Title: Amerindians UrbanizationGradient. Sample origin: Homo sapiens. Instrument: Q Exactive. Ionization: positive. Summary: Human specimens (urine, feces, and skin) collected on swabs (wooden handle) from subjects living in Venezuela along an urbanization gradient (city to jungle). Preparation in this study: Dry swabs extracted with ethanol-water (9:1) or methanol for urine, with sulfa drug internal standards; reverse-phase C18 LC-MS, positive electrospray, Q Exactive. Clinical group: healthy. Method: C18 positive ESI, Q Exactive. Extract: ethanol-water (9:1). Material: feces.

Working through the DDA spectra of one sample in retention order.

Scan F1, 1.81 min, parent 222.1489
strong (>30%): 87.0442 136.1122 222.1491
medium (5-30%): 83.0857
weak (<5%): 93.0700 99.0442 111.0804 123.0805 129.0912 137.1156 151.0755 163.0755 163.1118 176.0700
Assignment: The ion is C13H20NO2+. (p = 1.00)

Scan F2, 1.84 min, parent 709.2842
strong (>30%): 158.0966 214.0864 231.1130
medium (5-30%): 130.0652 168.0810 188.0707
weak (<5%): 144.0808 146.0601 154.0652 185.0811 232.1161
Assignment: C30H49N2O15S+ fits the precursor and fragments; [M+NH4]+ of C30H45NO15S. Structure not assigned.

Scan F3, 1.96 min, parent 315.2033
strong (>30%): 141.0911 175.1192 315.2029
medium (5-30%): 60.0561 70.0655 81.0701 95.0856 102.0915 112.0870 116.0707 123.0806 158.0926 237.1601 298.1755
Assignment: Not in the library, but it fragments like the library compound (CCCC=CC(=O)NC(CCCNC(=N)N)C(=O)O) offset by +44.0262 = +C2H4O. Likely C14H26N4O4, observed as [M+H]+. The scaffold is a hypothesis.

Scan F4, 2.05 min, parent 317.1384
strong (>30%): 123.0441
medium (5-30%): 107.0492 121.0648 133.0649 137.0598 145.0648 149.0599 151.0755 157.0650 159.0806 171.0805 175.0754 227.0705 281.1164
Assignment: The ion is C18H21O5+. (p = 0.99)

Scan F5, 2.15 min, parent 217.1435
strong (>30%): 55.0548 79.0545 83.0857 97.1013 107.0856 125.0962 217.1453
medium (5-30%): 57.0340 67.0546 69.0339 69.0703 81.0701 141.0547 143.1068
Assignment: No annotation.

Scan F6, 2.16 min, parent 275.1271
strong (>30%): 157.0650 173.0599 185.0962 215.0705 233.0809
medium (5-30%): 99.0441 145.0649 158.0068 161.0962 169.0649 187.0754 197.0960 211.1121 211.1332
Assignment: The ion is C16H19O4+. (p = 0.99)

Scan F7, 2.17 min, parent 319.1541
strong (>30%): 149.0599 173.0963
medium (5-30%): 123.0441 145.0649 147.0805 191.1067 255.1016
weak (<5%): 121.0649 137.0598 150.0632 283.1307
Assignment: Tentative composition C18H23O5+. (p = 0.70)

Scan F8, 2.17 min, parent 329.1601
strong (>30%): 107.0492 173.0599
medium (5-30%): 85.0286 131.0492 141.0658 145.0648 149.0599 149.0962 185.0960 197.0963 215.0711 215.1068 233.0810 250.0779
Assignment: Ion C16H25O7+, likely [M+H]+ of C16H24O7; structure open. (p = 0.97).
Candidates for C16H24O7 [M+H]+, with the chance of each: 47% Rhododendrin, CC(CCc1ccc(O)cc1)OC1OC(CO)C(O)C(O)C1O; 10% CC(O)CCc1ccc(OC2OC(CO)C(O)C(O)C2O)cc1; 43% none of these

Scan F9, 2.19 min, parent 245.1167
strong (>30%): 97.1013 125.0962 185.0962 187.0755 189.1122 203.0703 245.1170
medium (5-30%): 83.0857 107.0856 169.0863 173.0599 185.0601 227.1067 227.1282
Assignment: The ion is C15H17O3+. (p = 0.99)

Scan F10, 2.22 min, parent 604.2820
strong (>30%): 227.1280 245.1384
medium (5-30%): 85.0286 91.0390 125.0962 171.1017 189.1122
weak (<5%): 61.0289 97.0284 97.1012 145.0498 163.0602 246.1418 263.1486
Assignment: Ion C24H46NO16+, likely [M+NH4]+ of C24H42O16; structure open. (p = 0.99)

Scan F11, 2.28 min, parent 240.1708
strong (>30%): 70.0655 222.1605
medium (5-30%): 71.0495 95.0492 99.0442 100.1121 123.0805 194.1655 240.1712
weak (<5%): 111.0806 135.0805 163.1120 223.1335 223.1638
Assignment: Ion C12H22N3O2+, likely [M+H]+ of C12H21N3O2; structure open. (p = 0.85)

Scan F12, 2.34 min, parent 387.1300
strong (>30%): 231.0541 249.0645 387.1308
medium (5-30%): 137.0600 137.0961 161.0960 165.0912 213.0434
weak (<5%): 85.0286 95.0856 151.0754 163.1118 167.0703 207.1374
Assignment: Unassigned.

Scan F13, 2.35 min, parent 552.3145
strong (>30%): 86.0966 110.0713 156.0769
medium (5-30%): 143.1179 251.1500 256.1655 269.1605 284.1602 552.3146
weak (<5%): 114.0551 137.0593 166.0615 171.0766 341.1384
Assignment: The ion is C25H42N7O7+. (p = 0.99)

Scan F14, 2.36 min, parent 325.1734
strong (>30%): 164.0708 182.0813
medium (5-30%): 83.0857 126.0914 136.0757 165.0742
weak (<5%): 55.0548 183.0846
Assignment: No annotation.

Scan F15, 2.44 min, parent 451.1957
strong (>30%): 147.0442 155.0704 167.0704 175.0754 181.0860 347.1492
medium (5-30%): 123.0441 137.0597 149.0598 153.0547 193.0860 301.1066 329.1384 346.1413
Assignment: Ion C23H31O9+, likely [M+H]+ of C23H30O9; structure open. (p = 0.92)

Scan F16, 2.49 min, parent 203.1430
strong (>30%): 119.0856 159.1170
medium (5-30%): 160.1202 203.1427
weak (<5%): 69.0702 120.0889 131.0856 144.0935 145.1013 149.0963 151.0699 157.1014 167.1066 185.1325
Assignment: The ion is C14H19O+. (p = 0.99)

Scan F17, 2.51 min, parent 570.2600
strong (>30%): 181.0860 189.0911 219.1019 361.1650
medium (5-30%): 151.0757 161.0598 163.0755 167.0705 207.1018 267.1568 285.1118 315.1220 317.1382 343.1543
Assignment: Not annotated.

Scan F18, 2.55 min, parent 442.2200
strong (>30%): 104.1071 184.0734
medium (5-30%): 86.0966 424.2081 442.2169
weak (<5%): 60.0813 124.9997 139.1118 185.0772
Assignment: Ion C18H37NO9P+, likely [M+H]+ of C18H36NO9P; structure open. (p = 0.91)

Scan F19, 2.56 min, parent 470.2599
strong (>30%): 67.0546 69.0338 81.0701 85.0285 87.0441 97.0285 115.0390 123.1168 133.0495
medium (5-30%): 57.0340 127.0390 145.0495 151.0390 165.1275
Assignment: Ion C20H40NO11+, likely [M+NH4]+ of C20H36O11; structure open. (p = 0.95)

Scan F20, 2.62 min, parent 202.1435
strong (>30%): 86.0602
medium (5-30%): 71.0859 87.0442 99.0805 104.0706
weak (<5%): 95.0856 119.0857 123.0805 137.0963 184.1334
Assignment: Level 3: C10H19NO3 | [M+H]+ | GABA-C6:0 or isomer | CCCCCC(=O)NCCCC(=O)O

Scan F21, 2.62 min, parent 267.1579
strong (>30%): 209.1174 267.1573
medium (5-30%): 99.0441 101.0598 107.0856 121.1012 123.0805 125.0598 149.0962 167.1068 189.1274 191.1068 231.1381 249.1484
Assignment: Not annotated.

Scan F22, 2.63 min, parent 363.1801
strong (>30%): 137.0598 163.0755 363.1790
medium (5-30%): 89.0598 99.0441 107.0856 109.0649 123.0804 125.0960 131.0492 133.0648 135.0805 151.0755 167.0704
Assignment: The ion is C20H27O6+. (p = 1.00)

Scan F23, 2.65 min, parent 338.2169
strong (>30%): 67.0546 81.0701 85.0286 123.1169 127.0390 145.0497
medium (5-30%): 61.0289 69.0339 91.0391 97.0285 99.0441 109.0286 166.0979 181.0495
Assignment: Ion C15H32NO7+, likely [M+NH4]+ of C15H28O7; structure open. (p = 0.94)

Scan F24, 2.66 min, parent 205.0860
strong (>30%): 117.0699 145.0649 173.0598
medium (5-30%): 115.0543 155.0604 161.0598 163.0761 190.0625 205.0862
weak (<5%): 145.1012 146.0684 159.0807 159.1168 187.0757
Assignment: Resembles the [M+H-H2O]+ spectrum of Sinapyl alcohol (COc1cc(C=CCO)cc(OC)c1O, m/z 193.0859); the precursor differs by +C. That gives C12H13O3+. Treat the relationship as a lead only.

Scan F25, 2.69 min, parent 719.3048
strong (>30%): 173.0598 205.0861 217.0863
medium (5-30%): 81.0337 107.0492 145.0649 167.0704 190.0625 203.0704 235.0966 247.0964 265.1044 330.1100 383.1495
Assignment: No annotation.

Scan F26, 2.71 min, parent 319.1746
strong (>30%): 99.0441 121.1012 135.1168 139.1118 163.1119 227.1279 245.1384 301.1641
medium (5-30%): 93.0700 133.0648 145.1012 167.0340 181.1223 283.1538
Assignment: Ion C15H27O7+, likely [M+H]+ of C15H26O7; structure open. (p = 0.87)

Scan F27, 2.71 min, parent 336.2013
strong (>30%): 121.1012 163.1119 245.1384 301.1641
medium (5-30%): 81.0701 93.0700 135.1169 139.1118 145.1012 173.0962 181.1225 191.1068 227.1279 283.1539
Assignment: Ion C15H30NO7+, likely [M+NH4]+ of C15H26O7; structure open. (p = 0.99)

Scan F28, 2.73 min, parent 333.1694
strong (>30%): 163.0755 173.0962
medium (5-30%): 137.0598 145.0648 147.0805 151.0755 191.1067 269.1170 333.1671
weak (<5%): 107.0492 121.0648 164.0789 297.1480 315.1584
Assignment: The ion is C19H25O5+. (p = 1.00)

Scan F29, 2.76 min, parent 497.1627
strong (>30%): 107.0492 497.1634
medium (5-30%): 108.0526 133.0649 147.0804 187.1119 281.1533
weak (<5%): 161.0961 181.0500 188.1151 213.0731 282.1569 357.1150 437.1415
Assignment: Ion C21H30NaO12+, likely [M+Na]+ of C21H30O12; structure open. (p = 0.97)

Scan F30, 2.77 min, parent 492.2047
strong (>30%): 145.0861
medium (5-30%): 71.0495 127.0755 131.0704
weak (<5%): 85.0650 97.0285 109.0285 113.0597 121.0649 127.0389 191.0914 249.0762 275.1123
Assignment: Ion C21H34NO12+, likely [M+NH4]+ of C21H30O12; structure open. (p = 0.92)
